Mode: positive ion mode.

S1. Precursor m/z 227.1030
84.0442 100 C4H6NO+ from *C1CCC(=O)N1
70.0649 97 C4H8N+ pyrrolinium (proline/pyrrolidine immonium)
116.0705 68 C5H10NO2+
86.0962 9
84.0806 6 C5H10N+
86.0599 6
181.0973 5 C9H13N2O2+ loss of CH2O2
68.0493 4
56.0494 3 C3H6N+
110.0599 2
167.0818 2
Call: PyroGlu-Pro, C10H14N2O4, [M+H]+, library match (level 2). SMILES O=C1CCC(C(=O)N2CCCC2C(=O)O)N1. Retention time: 113 s.

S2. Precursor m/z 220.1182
90.0549 100 C3H8NO2+
72.0444 22 C3H6NO+
124.0758 18 C7H10NO+ loss of C2H8O4
70.0287 15 C3H4NO+
57.0699 12 C4H9+
85.0648 12 C5H9O+
116.0344 12 C4H6NO3+ from *C(=O)NCCC(=O)O
67.0542 11 C5H7+
98.0237 10 C4H4NO2+
184.0972 8 C9H14NO3+ loss of 2 H2O
95.0492 7 C6H7O+
59.0492 7 C3H7O+
202.1077 7 C9H16NO4+ loss of H2O
69.0698 6 C5H9+
73.0284 5 C3H5O2+
142.0865 4 C7H12NO2+ loss of C2H6O3
96.0808 3 C6H10N+
103.0755 3 C5H11O2+ from *C(O)C(C)(C)CO
113.0599 3 C6H9O2+
86.0965 3 C5H12N+
55.0179 2 C3H3O+
220.1183 2 C9H18NO5+ (precursor)
Call: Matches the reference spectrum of pantothenic acid. Formula C9H17NO5, ion [M+H]+, structure CC(C)(CO)C(O)C(=O)NCCC(=O)O. Retention time: 116 s.

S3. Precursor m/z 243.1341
72.0806 100 C4H10N+
84.0443 80 C4H6NO+
130.0500 65 C5H8NO3+
138.0915 33 C8H12NO+
156.1021 20 C8H14NO2+ loss of C3H5NO2
55.0541 16 C4H7+
86.0963 13 C5H12N+
184.0974 9 C9H14NO3+ loss of C2H5NO
137.1075 7 C8H13N2+
56.0494 6 C3H6N+
110.0963 4 C7H12N+
138.0344 4
183.1134 4
155.1181 3
197.1291 3
84.0806 2
98.0600 2
96.0806 2
Call: Composition C11H19N2O4+; not identified further. Retention time: 159 s.

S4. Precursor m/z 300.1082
208.0970 100 C11H14NO3+ loss of C2H4O4
190.0863 74 C11H12NO2+
236.0920 43 C12H14NO4+ loss of CH2O2 + H2O
152.0707 40 C8H10NO2+
162.0914 38 C10H12NO+
254.1024 22 C12H16NO5+ loss of CH2O2
124.0757 19 C7H10NO+
70.0651 7 C4H8N+
180.1021 7 C10H14NO2+
170.0814 5 C8H12NO3+
218.0814 4 C12H12NO3+ loss of CH6O4
134.0965 4 C9H12N+
148.0759 4
282.0978 4
125.0597 3
130.0499 3
107.0491 3
85.0283 3
84.0443 3
264.0866 3
135.0442 3
255.0893 2
Call: C13H18NO7+; most likely C13H17NO7 as [M+H]+. No structure assigned. Retention time: 171 s.

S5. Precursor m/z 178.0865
91.0541 100 C7H7+ loss of C3H5NO2
136.0757 75 C8H10NO+ loss of C2H2O
119.0491 36 C8H7O+ loss of C2H5NO
118.0652 3
107.0491 3
109.0647 2
Call: Composition C10H12NO2+; not identified further. Retention time: 152 s.
Ranked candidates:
N-[(E)-2-(4-hydroxyphenyl)ethenyl]acetamide, CC(=O)NC=Cc1ccc(O)cc1 as [M+H]+: 19%
N-acetyloctopamine, CC(=O)NCC(O)c1ccc(O)cc1 as [M+H-H2O]+: 3%
not listed: 78%

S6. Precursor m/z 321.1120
130.0500 100 C5H8NO3+
84.0444 33 C4H6NO+
104.0529 25 C4H10NS+
150.0585 18 C5H12NO2S+
133.0319 17 C5H9O2S+
168.0659 12 C8H10NO3+
122.0602 9 C7H8NO+
216.0694 8 C9H14NO3S+
61.0107 7 C2H5S+
102.0550 3
144.0658 3
131.0163 3
86.0600 3
170.0636 2
172.0608 2
Call: C12H21N2O6S+; most likely C12H20N2O6S as [M+H]+. No structure assigned. Retention time: 161 s.
Ranked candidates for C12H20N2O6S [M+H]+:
CSCCC(NC(=O)CCC(NC(C)=O)C(=O)O)C(=O)O (in silico): 22%
not listed: 78%

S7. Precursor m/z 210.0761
80.0492 100 C5H6N+
118.0651 69 C8H8N+ loss of C2H4O4
85.0282 37 C4H5O2+
136.0757 18 C8H10NO+ loss of C2H2O3
164.0708 13 C9H10NO2+ loss of CH2O2
134.0601 9 C8H8NO+ loss of C2H4O3
105.0571 8
106.0650 8 C7H8N+
57.0333 7 C3H5O+
180.0658 5 C9H10NO3+ loss of CH2O
146.0600 4
108.0806 4
91.0539 2
210.0763 2 C10H12NO4+ (precursor)
53.0384 2
Call: Composition C10H12NO4+; not identified further. Retention time: 163 s.

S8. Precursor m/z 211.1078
85.0395 100 C3H5N2O+
113.1072 65 C6H13N2+ loss of C4H2O3
70.0649 54 C4H8N+
141.1023 41 C7H13N2O+ loss of C3H2O2
86.0962 30 C5H12N+
96.0807 16 C6H10N+
84.0806 14 C5H10N+
69.0697 12 C5H9+
98.0599 11 C5H8NO+
113.0344 11 C4H5N2O2+ loss of C6H10O
169.0975 7 C8H13N2O2+ loss of C2H2O
73.0394 7 C2H5N2O+
211.1086 5 C10H15N2O3+ (precursor)
138.1280 4
86.0600 3
72.0805 3
124.0759 3
114.0547 3
68.0494 3
114.0909 2
57.0698 2
187.9166 2
80.0492 2
Call: Composition C10H15N2O3+; not identified further. Class: Carboxylic acids and derivatives. Retention time: 131 s.

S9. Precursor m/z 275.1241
130.0498 100 C5H8NO3+
58.0649 61 C3H8N+
84.0441 52 C4H6NO+
170.0814 24 C8H12NO3+
104.0704 16 C4H10NO2+
142.0863 15 C7H12NO2+
124.0756 8 C7H10NO+
96.0805 3
56.0493 3
169.0974 2
102.0548 2
Call: C11H19N2O6+; most likely C11H18N2O6 as [M+H]+. No structure assigned. Retention time: 117 s.
Ranked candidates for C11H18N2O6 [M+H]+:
CCC(NC(=O)CCC(NC(C)=O)C(=O)O)C(=O)O (in silico): 22%
not listed: 78%

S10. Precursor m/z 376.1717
86.0961 100 C5H12N+
185.0558 35 C7H9N2O4+
88.0390 33 C3H6NO2+
132.1017 29 C6H14NO2+
130.0497 28 C5H8NO3+
198.1125 25 C10H16NO3+
84.0441 24 C4H6NO+
170.1176 14 C9H16NO2+
261.1453 10 C11H21N2O5+
245.0773 9 C9H13N2O6+
181.0610 9 C8H9N2O3+
70.0649 9 C4H8N+
70.0284 8 C3H4NO+
133.0605 8 C4H9N2O3+
330.1650 8 C14H24N3O6+ loss of CH2O2
72.0805 6 C4H10N+
295.1306 6
152.1070 6 C9H14NO+
136.0393 5 C7H6NO2+
102.0546 4 C4H8NO2+
69.0696 4 C5H9+
217.0828 4 C8H13N2O5+
312.1561 4
227.0669 4
157.0609 4
98.0235 4
110.0710 3
209.0558 3
244.1186 3
124.0756 3
84.0807 3
156.1021 2
153.0660 2
114.0546 2
199.0712 2
139.0504 2
Call: C15H26N3O8+; most likely C15H25N3O8 as [M+H]+. No structure assigned. Retention time: 161 s.
Ranked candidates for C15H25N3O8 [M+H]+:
CCC(C)C(NC(=O)CCC(NC(=O)C(N)CC(=O)O)C(=O)O)C(=O)O (in silico): 5%
Asp-Glu-Ile, CCC(C)C(NC(=O)C(CCC(=O)O)NC(=O)C(N)CC(=O)O)C(=O)O: 5%
not listed: 90%

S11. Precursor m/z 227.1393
84.0806 100 C5H10N+
86.0962 17 C5H12N+
213.0874 15
70.0650 14 C4H8N+
140.1070 9 C8H14NO+ loss of C3H5NO2
86.0599 8 C4H8NO+
116.0705 6 C5H10NO2+
68.0493 6 C4H6N+
141.0660 4
114.0550 3
126.0914 3
227.1398 2 C11H19N2O3+ (precursor)
Call: C11H19N2O3+; most likely C11H18N2O3 as [M+H]+. No structure assigned. Retention time: 135 s.
Ranked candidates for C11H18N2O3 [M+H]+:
CC(C)CC1NC(=O)C2C(O)CCN2C1=O: 34%
cyclo(L-Leu-L-4-Hyp), CC(C)CC1NC(=O)C2CC(O)CN2C1=O: 10%
CC(C)CC1N=C(O)C2CCC(O)N2C1=O: 4%
CCC(C)C1NC(=O)C2C(O)CCN2C1=O: 4%
not listed: 48%

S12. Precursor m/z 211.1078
165.1022 100 C9H13N2O+ loss of CH2O2
193.0972 80 C10H13N2O2+ loss of H2O
70.0649 56 C4H8N+
183.0765 34 C8H11N2O3+ loss of C2H4
139.0866 15 C7H11N2O+ loss of C3H4O2
138.0788 14 C7H10N2O+•
211.1078 9 C10H15N2O3+ (precursor)
136.0757 8 C8H10NO+ loss of C2H5NO2
86.0963 7 C5H12N+
137.1074 6 C8H13N2+ loss of C2H2O3
138.0913 6 C8H12NO+ loss of C2H3NO2
98.0599 4
68.0493 3
137.0709 3
165.0672 3
110.0600 3
120.0808 2
55.0178 2
Call: C10H15N2O3+; most likely C10H14N2O3 as [M+H]+. No structure assigned. Retention time: 157 s.
Ranked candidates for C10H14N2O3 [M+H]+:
Pelopurin A, O=C1C2CCCN2C(=O)C2(O)CCCN12: 31%
C=CCC1C(=O)N2CCCC2C(=O)N1O: 10%
Cyclic-Pro-hyp, O=C1C2CC(O)CN2C(=O)C2CCCN12: 4%
not listed: 55%

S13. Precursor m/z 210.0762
80.0492 100 C5H6N+
118.0650 68 C8H8N+ loss of C2H4O4
85.0282 38 C4H5O2+
164.0707 12 C9H10NO2+ loss of CH2O2
134.0601 9 C8H8NO+ loss of C2H4O3
106.0649 8 C7H8N+
57.0333 8 C3H5O+
105.0572 8
180.0658 5 C9H10NO3+ loss of CH2O
136.0757 4 C8H10NO+ loss of C2H2O3
146.0600 3
210.0767 2 C10H12NO4+ (precursor)
91.0540 2
Call: Composition C10H12NO4+; not identified further. May be an in-source fragment. Retention time: 117 s.

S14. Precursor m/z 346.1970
72.0806 100 C4H10N+
124.0757 48 C7H10NO+
118.0862 42 C5H12NO2+
247.1293 31 C10H19N2O5+ loss of C5H9NO
70.0649 17 C4H8N+
199.0898 13
84.0443 13 C4H6NO+
130.0500 12 C5H8NO3+
287.1073 12
245.0958 11
184.0968 11 C9H14NO3+
190.1079 10 C8H16NO4+
110.0713 10 C5H8N3+
158.0635 8
216.0662 7
230.1026 7 C10H16NO5+
85.0282 6 C4H5O2+
86.0962 5 C5H12N+
156.1017 5 C8H14NO2+
188.0708 4 C11H10NO2+
182.0642 4
183.1139 3
82.0650 3
84.0807 3
269.0964 3
241.0994 3
116.0701 3
229.1193 3
130.0868 3
170.0597 2
181.0790 2
166.0860 2
201.1246 2
282.0975 2
141.1029 2
Call: C15H28N3O6+; most likely C15H27N3O6 as [M+H]+. No structure assigned. Retention time: 143 s.
Ranked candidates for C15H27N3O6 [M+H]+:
CC(C)C(N)C(=O)NC(CCC(=O)NC(C(=O)O)C(C)C)C(=O)O (in silico): 19%
Val-Glu-Val, CC(C)C(N)C(=O)NC(CCC(=O)O)C(=O)NC(C(=O)O)C(C)C: 3%
not listed: 78%

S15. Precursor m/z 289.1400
130.0501 100 C5H8NO3+
72.0808 84 C4H10N+
84.0445 43 C4H6NO+
184.0972 23 C9H14NO3+
118.0865 17 C5H12NO2+
156.1021 17 C8H14NO2+
138.0917 6 C8H12NO+
183.1133 3
172.0609 2
Call: Composition C12H21N2O6+; not identified further. Retention time: 159 s.

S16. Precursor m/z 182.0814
91.0541 100 C7H7+ benzyl/tropylium
136.0759 99 C8H10NO+ tyrosine immonium
123.0442 80 C7H7O2+ loss of C2H5NO
119.0492 74 C8H7O+ loss of CH5NO2
95.0491 48 C6H7O+ from *c1ccc(O)cc1
147.0443 12 C9H7O2+ loss of H2O + NH3
165.0549 7 C9H9O3+ loss of NH3
118.0653 4 C8H8N+ loss of CH2O2 + H2O
103.0543 4 C8H7+ loss of CH5NO3
107.0492 4 C7H7O+ hydroxybenzyl
109.0648 3 C7H9O+ from *Cc1ccc(O)cc1
182.0815 3 C9H12NO3+ (precursor)
121.0649 2 C8H9O+ loss of CH3NO2
108.0807 2
80.0494 2
Call: Neutral formula C9H11NO3 ([M+H]+); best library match Tyrosine, SMILES NC(Cc1ccc(O)cc1)C(=O)O. No standard was run, so an isomer is possible. Retention time: 152 s.

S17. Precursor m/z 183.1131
124.0756 100 C7H10NO+ loss of C2H5NO
70.0649 18 C4H8N+
109.0759 17 C6H9N2+ loss of C3H6O2
165.1024 16 C9H13N2O+ loss of H2O
123.0916 14 C7H11N2+ loss of C2H4O2
80.0492 12 C5H6N+
147.0917 9 C9H11N2+ loss of 2 H2O
135.0916 8 C8H11N2+ loss of CH4O2
139.0866 7 C7H11N2O+ loss of C2H4O
96.0806 7 C6H10N+ loss of C3H5NO2
121.0760 6 C7H9N2+ loss of C2H6O2
79.0539 6 C6H7+
122.0838 5
183.1132 5 C9H15N2O2+ (precursor)
120.0807 4 C8H10N+ loss of CH5NO2
113.9636 4
108.0681 3
132.0681 3
68.0492 3
116.0704 2
72.9369 2
81.0696 2
145.0762 2
Call: Composition C9H15N2O2+; not identified further. May be an in-source fragment. Retention time: 138 s.

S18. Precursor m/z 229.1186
70.0650 100 C4H8N+
116.0706 21 C5H10NO2+
86.0963 12 C5H12N+
154.9820 10
72.0807 8 C4H10N+
142.9821 7
84.0807 4 C5H10N+
168.9977 4
84.0443 3
137.0793 3
98.9554 2
116.9661 2
112.1121 2
Call: C10H17N2O4+; most likely C10H16N2O4 as [M+H]+. No structure assigned. Retention time: 128 s.

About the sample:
Organism: Amycolatopsis japonicum
Acquired on: Orbitrap ID-X
Preparation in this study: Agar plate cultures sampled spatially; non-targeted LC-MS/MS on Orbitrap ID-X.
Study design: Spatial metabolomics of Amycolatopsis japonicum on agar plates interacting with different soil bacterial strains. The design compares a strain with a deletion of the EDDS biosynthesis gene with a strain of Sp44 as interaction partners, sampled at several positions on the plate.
Setting: agar plate
Genotype: EDDS gene deletion mutant
Study: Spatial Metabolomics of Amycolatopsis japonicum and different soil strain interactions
